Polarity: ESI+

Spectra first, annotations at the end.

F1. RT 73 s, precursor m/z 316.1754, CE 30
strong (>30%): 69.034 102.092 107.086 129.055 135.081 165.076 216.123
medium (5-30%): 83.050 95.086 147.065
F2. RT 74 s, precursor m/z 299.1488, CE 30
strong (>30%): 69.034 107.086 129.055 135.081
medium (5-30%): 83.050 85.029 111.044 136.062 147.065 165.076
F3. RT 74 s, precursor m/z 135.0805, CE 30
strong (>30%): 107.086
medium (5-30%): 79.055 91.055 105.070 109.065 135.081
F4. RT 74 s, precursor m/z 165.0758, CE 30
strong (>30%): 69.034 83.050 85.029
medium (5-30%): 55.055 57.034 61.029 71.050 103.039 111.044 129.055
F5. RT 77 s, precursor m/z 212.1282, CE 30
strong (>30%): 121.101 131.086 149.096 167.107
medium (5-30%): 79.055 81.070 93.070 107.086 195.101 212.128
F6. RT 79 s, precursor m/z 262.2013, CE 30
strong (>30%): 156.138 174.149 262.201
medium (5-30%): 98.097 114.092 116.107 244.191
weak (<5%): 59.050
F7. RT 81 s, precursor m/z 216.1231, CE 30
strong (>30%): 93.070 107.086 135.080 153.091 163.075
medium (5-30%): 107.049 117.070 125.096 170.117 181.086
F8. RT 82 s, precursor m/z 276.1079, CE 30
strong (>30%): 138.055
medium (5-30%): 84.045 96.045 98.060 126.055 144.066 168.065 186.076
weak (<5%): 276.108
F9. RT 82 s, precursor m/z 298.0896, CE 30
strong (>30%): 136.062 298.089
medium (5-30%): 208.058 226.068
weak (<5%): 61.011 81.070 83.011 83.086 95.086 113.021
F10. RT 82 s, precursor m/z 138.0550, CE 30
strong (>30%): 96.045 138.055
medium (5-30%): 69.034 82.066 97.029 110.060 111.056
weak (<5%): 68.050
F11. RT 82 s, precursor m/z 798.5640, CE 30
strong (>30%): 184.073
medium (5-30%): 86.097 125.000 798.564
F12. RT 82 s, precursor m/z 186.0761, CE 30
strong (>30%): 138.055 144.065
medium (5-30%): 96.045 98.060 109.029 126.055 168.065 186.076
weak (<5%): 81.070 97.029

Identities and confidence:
F1 (316.1754): Ion formula C15H26NO6+; adduct and structure open.
Assigned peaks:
- 216.123: C10H18NO4+
- 165.076: C6H13O5+
- 147.065: C6H11O4+
- 135.081: C9H11O+
- 129.055: C6H9O3+
- 107.086: C8H11+
- 95.086: C7H11+
- 83.050: C5H7O+
- 69.034: C4H5O+
F2 (299.1488): Ion C15H23O6+, likely [M+H]+ of C15H22O6; structure open.
Possible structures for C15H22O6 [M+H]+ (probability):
- Cc1ccc(C2OCC(O)C(C(O)C(O)CO)O2)cc1C 0.14
- Cc1ccc(C2OC(CO)C(O)C(C(O)CO)O2)cc1C 0.11
- Cc1ccc(C2OCC(O)C(C(O)C(O)CO)O2)c(C)c1 0.05
- none of these 0.70
Assigned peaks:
- 165.076: C6H13O5+
- 147.065: C6H11O4+
- 135.081: C9H11O+
- 129.055: C6H9O3+
- 111.044: C6H7O2+
- 107.086: C8H11+
- 85.029: C4H5O2+
- 83.050: C5H7O+
- 69.034: C4H5O+
F3 (135.0805): Ion formula C9H11O+; adduct and structure open.
Assigned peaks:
- 135.081: C9H11O+ (precursor)
- 109.065: C7H9O+ (loss of C2H2)
- 107.086: C8H11+ (loss of CO)
- 105.070: C8H9+ (loss of CH2O)
- 91.055: C7H7+ (loss of C2H4O)
- 79.055: C6H7+ (loss of C3H4O)
F4 (165.0758): Ion formula C6H13O5+; adduct and structure open. May be an in-source fragment of F1.
Assigned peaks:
- 129.055: C6H9O3+ (loss of 2 H2O)
- 111.044: C6H7O2+ (loss of 3 H2O)
- 103.039: C4H7O3+ (loss of C2H6O2)
- 85.029: C4H5O2+ (loss of C2H8O3)
- 83.050: C5H7O+ (loss of CH6O4)
- 71.050: C4H7O+ (loss of C2H6O4)
- 69.034: C4H5O+ (loss of C2H8O4)
- 61.029: C2H5O2+
- 57.034: C3H5O+
- 55.055: C4H7+
F5 (212.1282): Ion formula C11H18NO3+; adduct and structure open.
Assigned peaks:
- 212.128: C11H18NO3+ (precursor)
- 195.101: C11H15O3+ (loss of NH3)
- 167.107: C10H15O2+ (loss of CH3NO)
- 149.096: C10H13O+ (loss of CH5NO2)
- 131.086: C10H11+ (loss of CH7NO3)
- 121.101: C9H13+ (loss of C2H5NO3)
- 107.086: C8H11+
- 93.070: C7H9+
- 81.070: C6H9+
- 79.055: C6H7+
F6 (262.2013): Ion formula C13H28NO4+; adduct and structure open.
Assigned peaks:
- 262.201: C13H28NO4+ (precursor)
- 244.191: C13H26NO3+ (loss of H2O)
- 174.149: C9H20NO2+ (loss of C4H8O2)
- 156.138: C9H18NO+
- 116.107: C6H14NO+
- 114.092: C6H12NO+
- 98.097: C6H12N+
- 59.050: C3H7O+
F7 (216.1231): Ion formula C10H18NO4+; adduct and structure open.
Assigned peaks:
- 181.086: C10H13O3+ (loss of H2O + NH3)
- 170.117: C9H16NO2+ (loss of CH2O2)
- 163.075: C10H11O2+ (loss of 2 H2O + NH3)
- 153.091: C9H13O2+ (loss of CH5NO2)
- 135.080: C9H11O+ (loss of CH7NO3)
- 125.096: C8H13O+ (loss of C2H5NO3)
- 117.070: C9H9+ (loss of CH9NO4)
- 107.086: C8H11+
- 107.049: C7H7O+
- 93.070: C7H9+
F8 (276.1079): Ion formula C11H18NO7+; adduct and structure open.
Assigned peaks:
- 276.108: C11H18NO7+ (precursor)
- 186.076: C8H12NO4+ (loss of C3H6O3)
- 168.065: C8H10NO3+
- 144.066: C6H10NO3+
- 138.055: C7H8NO2+
- 126.055: C6H8NO2+
- 98.060: C5H8NO+
- 96.045: C5H6NO+
- 84.045: C4H6NO+
F9 (298.0896): Ion formula C11H17NNaO7+; adduct and structure open. This ion alone may not settle the call.
Assigned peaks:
- 298.089: C11H17NNaO7+ (precursor)
- 226.068: C8H13NNaO5+ (loss of C3H4O2)
- 208.058: C8H11NNaO4+ (loss of C3H6O3)
- 136.062: C4H10NO4+
- 113.021: C3H6NaO3+
- 95.086: C7H11+
- 83.086: C6H11+
- 83.011: C2H4NaO2+
- 81.070: C6H9+
F10 (138.0550): Ion formula C7H8NO2+; adduct and structure open. Possibly formed in the source.
Assigned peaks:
- 138.055: C7H8NO2+ (precursor)
- 110.060: C6H8NO+ (loss of CO)
- 97.029: C5H5O2+ (loss of C2H3N)
- 96.045: C5H6NO+ (loss of C2H2O)
- 82.066: C5H8N+ (loss of C2O2)
- 69.034: C4H5O+ (loss of C3H3NO)
- 68.050: C4H6N+ (loss of C3H2O2)
F11 (798.5640): Lipid PC 36:4;O (C44H80NO9P, [M+H]+); chains and positions are not fixed.
Assigned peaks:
- 798.564: C44H81NO9P+ (precursor)
- 184.073: C5H15NO4P+
- 125.000: C2H6O4P+
- 86.097: C5H12N+
F12 (186.0761): Ion formula C8H12NO4+; adduct and structure open.
Possible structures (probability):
- N-acetylglucosamine, CC(=O)NC1C(O)OC(CO)C(O)C1O as [M+H-2H2O]+ 0.30
- N-Acetyl-D-Mannosamine, CC(=O)NC(C=O)C(O)C(O)C(O)CO as [M+H-2H2O]+ 0.13
- CC(=O)NC1C2OCC(O2)C(O)C1O as [M+H-H2O]+ 0.09
- 2-Acetamidoglucal, CC(=O)NC1=COC(CO)C(O)C1O as [M+H-H2O]+ 0.08
- CC(=O)NC1=CC(O)C(CO)OC1O as [M+H-H2O]+ 0.06
- none of these 0.34
Assigned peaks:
- 186.076: C8H12NO4+ (precursor)
- 168.065: C8H10NO3+ (loss of H2O)
- 144.065: C6H10NO3+ (loss of C2H2O)
- 138.055: C7H8NO2+ (loss of CH4O2)
- 126.055: C6H8NO2+ (loss of C2H4O2)
- 109.029: C6H5O2+ (loss of C2H7NO2)
- 98.060: C5H8NO+ (loss of C3H4O3)
- 97.029: C5H5O2+ (loss of C3H7NO2)
- 96.045: C5H6NO+ (loss of C3H6O3)
- 81.070: C6H9+
